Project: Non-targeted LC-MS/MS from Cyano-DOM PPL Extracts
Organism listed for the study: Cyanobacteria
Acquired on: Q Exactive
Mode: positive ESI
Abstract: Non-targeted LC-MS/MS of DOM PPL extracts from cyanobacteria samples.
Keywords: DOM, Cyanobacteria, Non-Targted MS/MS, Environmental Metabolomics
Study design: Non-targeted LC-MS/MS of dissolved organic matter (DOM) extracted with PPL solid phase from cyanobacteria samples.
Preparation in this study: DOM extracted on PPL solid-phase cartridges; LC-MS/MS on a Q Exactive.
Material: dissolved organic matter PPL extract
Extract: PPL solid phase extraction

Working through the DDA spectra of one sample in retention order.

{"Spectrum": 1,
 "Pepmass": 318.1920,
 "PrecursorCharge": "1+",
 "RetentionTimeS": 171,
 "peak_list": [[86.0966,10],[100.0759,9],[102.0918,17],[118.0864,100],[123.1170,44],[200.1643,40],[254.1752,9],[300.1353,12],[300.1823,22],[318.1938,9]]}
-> Ion formula C15H28NO6+; adduct and structure open.
Peaks:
- m/z 86.0966 C5H12N+
- m/z 100.0759 C5H10NO+
- m/z 102.0918 C5H12NO+
- m/z 118.0864 C5H12NO2+
- m/z 123.1170 C9H15+
- m/z 200.1643 C11H22NO2+
- m/z 254.1752 C14H24NO3+ loss of CH2O2 + H2O
- m/z 318.1938 C15H28NO6+ precursor

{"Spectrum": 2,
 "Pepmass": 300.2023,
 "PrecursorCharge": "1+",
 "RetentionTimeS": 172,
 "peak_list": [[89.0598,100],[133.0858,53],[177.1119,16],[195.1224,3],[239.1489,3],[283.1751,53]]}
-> [M+NH4]+ of C12H26O7: Hexaethylene glycol, OCCOCCOCCOCCOCCOCCO. Likely class: Organooxygen compounds.
Candidates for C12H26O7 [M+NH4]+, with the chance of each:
- 95% Hexaethylene glycol, OCCOCCOCCOCCOCCOCCO
- 5% other
Peaks:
- m/z 89.0598 C4H9O2+ (*CCOCCO)
- m/z 133.0858 C6H13O3+ (*CCOCCOCCO)
- m/z 283.1751 C12H27O7+ loss of NH3

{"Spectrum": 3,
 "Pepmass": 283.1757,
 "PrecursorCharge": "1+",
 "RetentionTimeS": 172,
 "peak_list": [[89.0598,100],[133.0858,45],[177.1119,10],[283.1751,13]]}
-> [M+H]+ of Hexaethylene glycol (C12H26O7); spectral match. O(CCOCCOCCO)CCOCCOCCO. (Organooxygen compounds) Possibly an in-source product of 2.
Peaks:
- m/z 89.0598 C4H9O2+ (*CCOCCO)
- m/z 133.0858 C6H13O3+ (*CCOCCOCCO)
- m/z 177.1119 C8H17O4+ (*CCOCCOCCOCCO)
- m/z 283.1751 C12H27O7+ precursor

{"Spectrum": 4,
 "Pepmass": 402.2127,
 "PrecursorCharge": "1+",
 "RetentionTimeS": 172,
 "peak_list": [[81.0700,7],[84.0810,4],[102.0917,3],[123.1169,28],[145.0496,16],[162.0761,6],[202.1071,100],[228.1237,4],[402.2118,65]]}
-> Likely formula C19H31NO8 ([M+H]+, ion C19H32NO8+). Likely class: Carboxylic acids and derivatives.
Candidates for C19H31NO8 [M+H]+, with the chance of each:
- 22% CC1(C)CC(OC(=O)CCC(=O)O)CC(C)(C)N1CCOC(=O)CCC(=O)O (in silico)
- 78% other
Peaks:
- m/z 81.0700 C6H9+
- m/z 123.1169 C9H15+
- m/z 145.0496 C6H9O4+
- m/z 162.0761 C6H12NO4+
- m/z 202.1071 C9H16NO4+
- m/z 228.1237 C11H18NO4+
- m/z 402.2118 C19H32NO8+ precursor

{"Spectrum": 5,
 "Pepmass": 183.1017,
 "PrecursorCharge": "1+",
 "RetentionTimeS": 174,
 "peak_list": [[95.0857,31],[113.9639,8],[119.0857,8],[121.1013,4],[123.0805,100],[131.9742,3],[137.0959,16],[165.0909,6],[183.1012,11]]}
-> Ion formula C10H15O3+; adduct and structure open.
Peaks:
- m/z 95.0857 C7H11+ loss of C3H4O3
- m/z 119.0857 C9H11+ loss of CH2O2 + H2O
- m/z 123.0805 C8H11O+ loss of C2H4O2
- m/z 137.0959 C9H13O+ loss of CH2O2
- m/z 165.0909 C10H13O2+ loss of H2O
- m/z 183.1012 C10H15O3+ precursor

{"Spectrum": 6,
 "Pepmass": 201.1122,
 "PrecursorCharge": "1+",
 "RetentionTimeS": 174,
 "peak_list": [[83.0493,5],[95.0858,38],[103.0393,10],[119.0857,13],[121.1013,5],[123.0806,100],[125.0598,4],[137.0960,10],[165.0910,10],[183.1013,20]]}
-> Ion formula C10H17O4+; adduct and structure open.
Peaks:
- m/z 83.0493 C5H7O+
- m/z 95.0858 C7H11+
- m/z 103.0393 C4H7O3+ loss of C6H10O
- m/z 119.0857 C9H11+ loss of CH6O4
- m/z 121.1013 C9H13+ loss of CH4O4
- m/z 123.0806 C8H11O+ loss of C2H6O3
- m/z 125.0598 C7H9O2+ loss of C3H8O2
- m/z 137.0960 C9H13O+ loss of CH2O2 + H2O
- m/z 165.0910 C10H13O2+ loss of 2 H2O
- m/z 183.1013 C10H15O3+ loss of H2O

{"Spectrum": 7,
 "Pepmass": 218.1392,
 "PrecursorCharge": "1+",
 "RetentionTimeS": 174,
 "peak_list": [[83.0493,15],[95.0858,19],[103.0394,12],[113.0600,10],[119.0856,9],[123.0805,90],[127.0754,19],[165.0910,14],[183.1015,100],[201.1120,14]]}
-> Ion formula C10H20NO4+; adduct and structure open.
Peaks:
- m/z 83.0493 C5H7O+
- m/z 95.0858 C7H11+
- m/z 103.0394 C4H7O3+
- m/z 113.0600 C6H9O2+
- m/z 119.0856 C9H11+ loss of CH9NO4
- m/z 123.0805 C8H11O+ loss of C2H9NO3
- m/z 127.0754 C7H11O2+ loss of C3H9NO2
- m/z 165.0910 C10H13O2+ loss of 2 H2O + NH3
- m/z 183.1015 C10H15O3+ loss of H2O + NH3
- m/z 201.1120 C10H17O4+ loss of NH3

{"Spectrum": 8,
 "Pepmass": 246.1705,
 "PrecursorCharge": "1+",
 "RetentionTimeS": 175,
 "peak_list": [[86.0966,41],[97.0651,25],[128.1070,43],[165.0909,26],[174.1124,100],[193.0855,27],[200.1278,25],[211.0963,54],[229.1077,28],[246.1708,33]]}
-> Ion formula C12H24NO4+; adduct and structure open.
Peaks:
- m/z 86.0966 C5H12N+
- m/z 97.0651 C6H9O+
- m/z 128.1070 C7H14NO+
- m/z 165.0909 C10H13O2+ loss of C2H11NO2
- m/z 174.1124 C8H16NO3+ loss of C4H8O
- m/z 200.1278 C10H18NO3+ loss of C2H6O
- m/z 246.1708 C12H24NO4+ precursor

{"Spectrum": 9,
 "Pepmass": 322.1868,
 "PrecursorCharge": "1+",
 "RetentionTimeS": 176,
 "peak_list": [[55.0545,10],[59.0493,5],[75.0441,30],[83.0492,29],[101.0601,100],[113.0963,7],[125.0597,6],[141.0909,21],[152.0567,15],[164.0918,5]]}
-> Likely formula C14H24O7 ([M+NH4]+, ion C14H28NO7+).
Peaks:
- m/z 55.0545 C4H7+
- m/z 59.0493 C3H7O+
- m/z 75.0441 C3H7O2+
- m/z 83.0492 C5H7O+
- m/z 101.0601 C5H9O2+
- m/z 113.0963 C7H13O+
- m/z 125.0597 C7H9O2+
- m/z 141.0909 C8H13O2+
- m/z 164.0918 C6H14NO4+

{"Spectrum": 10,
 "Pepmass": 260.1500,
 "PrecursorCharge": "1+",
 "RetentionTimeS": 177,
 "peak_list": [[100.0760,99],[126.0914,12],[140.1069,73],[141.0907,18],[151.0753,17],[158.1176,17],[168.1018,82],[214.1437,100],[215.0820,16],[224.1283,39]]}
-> Likely formula C12H21NO5 ([M+H]+, ion C12H22NO5+).
Peaks:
- m/z 100.0760 C5H10NO+
- m/z 126.0914 C7H12NO+
- m/z 140.1069 C8H14NO+
- m/z 141.0907 C8H13O2+
- m/z 151.0753 C9H11O2+
- m/z 158.1176 C8H16NO2+
- m/z 168.1018 C9H14NO2+ loss of C3H8O3
- m/z 214.1437 C11H20NO3+ loss of CH2O2
- m/z 224.1283 C12H18NO3+ loss of 2 H2O

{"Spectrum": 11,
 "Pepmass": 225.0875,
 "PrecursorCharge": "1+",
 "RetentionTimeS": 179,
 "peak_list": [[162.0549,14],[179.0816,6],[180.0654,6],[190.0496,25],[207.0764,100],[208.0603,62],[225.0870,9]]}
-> Ion formula C10H13N2O4+; adduct and structure open.
Peaks:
- m/z 162.0549 C9H8NO2+ loss of CH5NO2
- m/z 179.0816 C9H11N2O2+ loss of CH2O2
- m/z 180.0654 C9H10NO3+ loss of CH3NO
- m/z 190.0496 C10H8NO3+ loss of H2O + NH3
- m/z 207.0764 C10H11N2O3+ loss of H2O
- m/z 208.0603 C10H10NO4+ loss of NH3
- m/z 225.0870 C10H13N2O4+ precursor

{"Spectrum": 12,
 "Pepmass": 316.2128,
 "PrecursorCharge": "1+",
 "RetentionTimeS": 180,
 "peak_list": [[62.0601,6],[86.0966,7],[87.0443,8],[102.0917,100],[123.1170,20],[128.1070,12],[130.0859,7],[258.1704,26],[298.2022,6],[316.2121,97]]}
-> Likely formula C16H29NO5 ([M+H]+, ion C16H30NO5+).
Candidates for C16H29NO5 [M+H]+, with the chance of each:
- 38% COC(=O)CCC(=O)OCCN1C(C)(C)CC(O)CC1(C)C
- 62% other
Peaks:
- m/z 62.0601 C2H8NO+
- m/z 86.0966 C5H12N+
- m/z 87.0443 C4H7O2+
- m/z 102.0917 C5H12NO+
- m/z 123.1170 C9H15+
- m/z 128.1070 C7H14NO+
- m/z 130.0859 C6H12NO2+
- m/z 258.1704 C13H24NO4+ loss of C3H6O
- m/z 298.2022 C16H28NO4+ loss of H2O
- m/z 316.2121 C16H30NO5+ precursor

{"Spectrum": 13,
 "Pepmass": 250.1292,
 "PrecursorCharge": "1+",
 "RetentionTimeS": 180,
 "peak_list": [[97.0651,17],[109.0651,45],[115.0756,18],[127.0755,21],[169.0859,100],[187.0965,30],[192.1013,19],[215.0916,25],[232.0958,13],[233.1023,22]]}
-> Likely formula C10H16O6 ([M+NH4]+, ion C10H20NO6+).
Peaks:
- m/z 97.0651 C6H9O+
- m/z 109.0651 C7H9O+
- m/z 115.0756 C6H11O2+
- m/z 127.0755 C7H11O2+
- m/z 169.0859 C9H13O3+ loss of CH7NO3
- m/z 187.0965 C9H15O4+ loss of CH5NO2
- m/z 215.0916 C10H15O5+ loss of H2O + NH3
- m/z 233.1023 C10H17O6+ loss of NH3

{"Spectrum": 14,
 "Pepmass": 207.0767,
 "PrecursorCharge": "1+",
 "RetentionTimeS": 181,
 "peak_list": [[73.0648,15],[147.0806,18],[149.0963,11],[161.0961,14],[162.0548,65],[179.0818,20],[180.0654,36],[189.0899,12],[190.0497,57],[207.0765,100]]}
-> Ion formula C10H11N2O3+; adduct and structure open.
Peaks:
- m/z 162.0548 C9H8NO2+ loss of CH3NO
- m/z 179.0818 C9H11N2O2+ loss of CO
- m/z 180.0654 C9H10NO3+ loss of HCN
- m/z 190.0497 C10H8NO3+ loss of NH3
- m/z 207.0765 C10H11N2O3+ precursor

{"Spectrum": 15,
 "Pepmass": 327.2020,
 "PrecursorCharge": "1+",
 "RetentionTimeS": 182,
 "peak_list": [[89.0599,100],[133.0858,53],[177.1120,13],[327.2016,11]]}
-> Ion formula C14H31O8+; adduct and structure open. Likely class: Organooxygen compounds.
Peaks:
- m/z 89.0599 C4H9O2+
- m/z 133.0858 C6H13O3+
- m/z 177.1120 C8H17O4+
- m/z 327.2016 C14H31O8+ precursor

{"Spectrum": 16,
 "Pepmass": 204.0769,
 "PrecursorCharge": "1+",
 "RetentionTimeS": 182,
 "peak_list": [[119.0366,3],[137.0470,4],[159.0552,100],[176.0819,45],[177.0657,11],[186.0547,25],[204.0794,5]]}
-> Likely formula C10H9N3O2 ([M+H]+, ion C10H10N3O2+).
Peaks:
- m/z 159.0552 C9H7N2O+ loss of CH3NO
- m/z 176.0819 C9H10N3O+ loss of CO
- m/z 177.0657 C9H9N2O2+ loss of HCN

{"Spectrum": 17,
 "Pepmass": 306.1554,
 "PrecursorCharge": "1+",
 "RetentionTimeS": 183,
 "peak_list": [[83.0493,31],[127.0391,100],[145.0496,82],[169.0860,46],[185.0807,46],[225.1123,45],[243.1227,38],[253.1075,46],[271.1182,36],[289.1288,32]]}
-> Likely formula C13H20O7 ([M+NH4]+, ion C13H24NO7+).
Peaks:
- m/z 83.0493 C5H7O+
- m/z 127.0391 C6H7O3+
- m/z 145.0496 C6H9O4+
- m/z 169.0860 C9H13O3+
- m/z 185.0807 C9H13O4+
- m/z 225.1123 C12H17O4+ loss of CH7NO3
- m/z 243.1227 C12H19O5+ loss of CH5NO2
- m/z 253.1075 C13H17O5+ loss of 2 H2O + NH3
- m/z 271.1182 C13H19O6+ loss of H2O + NH3
- m/z 289.1288 C13H21O7+ loss of NH3

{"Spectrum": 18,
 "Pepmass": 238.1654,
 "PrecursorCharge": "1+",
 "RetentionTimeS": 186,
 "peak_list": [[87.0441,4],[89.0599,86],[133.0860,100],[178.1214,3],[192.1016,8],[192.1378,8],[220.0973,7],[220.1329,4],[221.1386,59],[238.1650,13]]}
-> Ion formula C10H24NO5+; adduct and structure open.
Peaks:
- m/z 89.0599 C4H9O2+
- m/z 133.0860 C6H13O3+
- m/z 221.1386 C10H21O5+ loss of NH3
- m/z 238.1650 C10H24NO5+ precursor

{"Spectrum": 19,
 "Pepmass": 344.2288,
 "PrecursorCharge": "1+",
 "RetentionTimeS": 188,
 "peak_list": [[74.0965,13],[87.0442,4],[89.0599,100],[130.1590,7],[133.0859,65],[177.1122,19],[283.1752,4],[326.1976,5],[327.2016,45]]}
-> [M+NH4]+ of C14H30O8: heptaethylene glycol, OCCOCCOCCOCCOCCOCCOCCO. Likely class: Organooxygen compounds.
Candidates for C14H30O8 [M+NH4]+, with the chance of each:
- 94% heptaethylene glycol, OCCOCCOCCOCCOCCOCCOCCO
- 6% other
Peaks:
- m/z 87.0442 C4H7O2+
- m/z 89.0599 C4H9O2+ (*CCOCCO)
- m/z 133.0859 C6H13O3+ (*CCOCCOCCO)
- m/z 177.1122 C8H17O4+ (*CCOCCOCCOCCO)
- m/z 327.2016 C14H31O8+ loss of NH3

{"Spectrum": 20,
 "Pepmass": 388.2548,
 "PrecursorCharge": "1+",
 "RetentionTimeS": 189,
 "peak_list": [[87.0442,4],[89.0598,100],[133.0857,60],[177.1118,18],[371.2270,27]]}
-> [M+NH4]+ of C16H34O9: Octaethylene glycol, OCCOCCOCCOCCOCCOCCOCCOCCO. Likely class: Organooxygen compounds.
Candidates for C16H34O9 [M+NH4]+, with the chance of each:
- 91% Octaethylene glycol, OCCOCCOCCOCCOCCOCCOCCOCCO
- 9% other
Peaks:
- m/z 87.0442 C4H7O2+
- m/z 89.0598 C4H9O2+ (*CCOCCO)
- m/z 133.0857 C6H13O3+ (*CCOCCOCCO)
- m/z 177.1118 C8H17O4+ (*CCOCCOCCOCCO)
- m/z 371.2270 C16H35O9+ loss of NH3
